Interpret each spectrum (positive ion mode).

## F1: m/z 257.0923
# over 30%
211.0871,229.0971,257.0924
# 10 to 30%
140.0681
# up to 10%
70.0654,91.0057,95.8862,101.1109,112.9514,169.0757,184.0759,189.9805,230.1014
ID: Ion C14H13N2O3+, likely [M+H]+ of C14H12N2O3; structure open. Estimated probability 0.95. tR 2.7 min.
Fragment ions: m/z 70.0654 C4H8N+ | m/z 169.0757 C11H9N2+ loss of C3H4O3 | m/z 184.0759 C12H10NO+ loss of C2H3NO2 | m/z 211.0871 C13H11N2O+ loss of CH2O2 | m/z 229.0971 C13H13N2O2+ loss of CO | m/z 257.0924 precursor

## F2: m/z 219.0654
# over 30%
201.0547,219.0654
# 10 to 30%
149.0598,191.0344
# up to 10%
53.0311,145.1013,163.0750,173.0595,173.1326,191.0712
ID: Ion C12H11O4+, likely [M+H]+ of C12H10O4; structure open. Estimated probability 0.72. tR 2.7 min.
Fragment ions: m/z 149.0598 C9H9O2+ loss of C3H2O2 | m/z 163.0750 C10H11O2+ loss of C2O2 | m/z 173.0595 C11H9O2+ loss of CH2O2 | m/z 191.0344 C10H7O4+ loss of C2H4 | m/z 191.0712 C11H11O3+ loss of CO | m/z 201.0547 C12H9O3+ loss of H2O | m/z 219.0654 precursor

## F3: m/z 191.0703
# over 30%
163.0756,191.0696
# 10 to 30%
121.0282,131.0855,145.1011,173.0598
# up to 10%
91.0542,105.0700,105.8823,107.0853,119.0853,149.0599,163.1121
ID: Ion formula C11H11O3+; adduct and structure open. Estimated probability 1.00. tR 2.8 min.
Fragment ions: m/z 91.0542 C7H7+ | m/z 105.0700 C8H9+ loss of C3H2O3 | m/z 107.0853 C8H11+ loss of C3O3 | m/z 119.0853 C9H11+ loss of C2O3 | m/z 121.0282 C7H5O2+ loss of C4H6O | m/z 149.0599 C9H9O2+ loss of C2H2O | m/z 163.0756 C10H11O2+ loss of CO | m/z 173.0598 C11H9O2+ loss of H2O | m/z 191.0696 precursor

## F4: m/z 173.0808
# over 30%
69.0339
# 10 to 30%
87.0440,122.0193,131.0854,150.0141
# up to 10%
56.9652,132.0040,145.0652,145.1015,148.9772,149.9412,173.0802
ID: Ion formula C8H13O4+; adduct and structure open. Estimated probability 0.98. tR 3.1 min.
Fragment ions: m/z 69.0339 C4H5O+ | m/z 87.0440 C4H7O2+ loss of C4H6O2 | m/z 173.0802 precursor

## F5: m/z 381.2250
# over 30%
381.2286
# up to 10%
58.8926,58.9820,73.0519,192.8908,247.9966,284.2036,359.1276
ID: No annotation. tR 3.1 min.

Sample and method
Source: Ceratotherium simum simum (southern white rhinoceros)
Instrument: Q Exactive
Study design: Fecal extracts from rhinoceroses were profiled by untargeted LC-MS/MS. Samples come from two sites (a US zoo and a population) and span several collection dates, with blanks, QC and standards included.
Health: healthy
Material: feces
Method: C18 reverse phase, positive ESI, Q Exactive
Sex: male
Extract: methanol-water (1:1)
Study: SD Zoo - Rhino fecal samples 2019
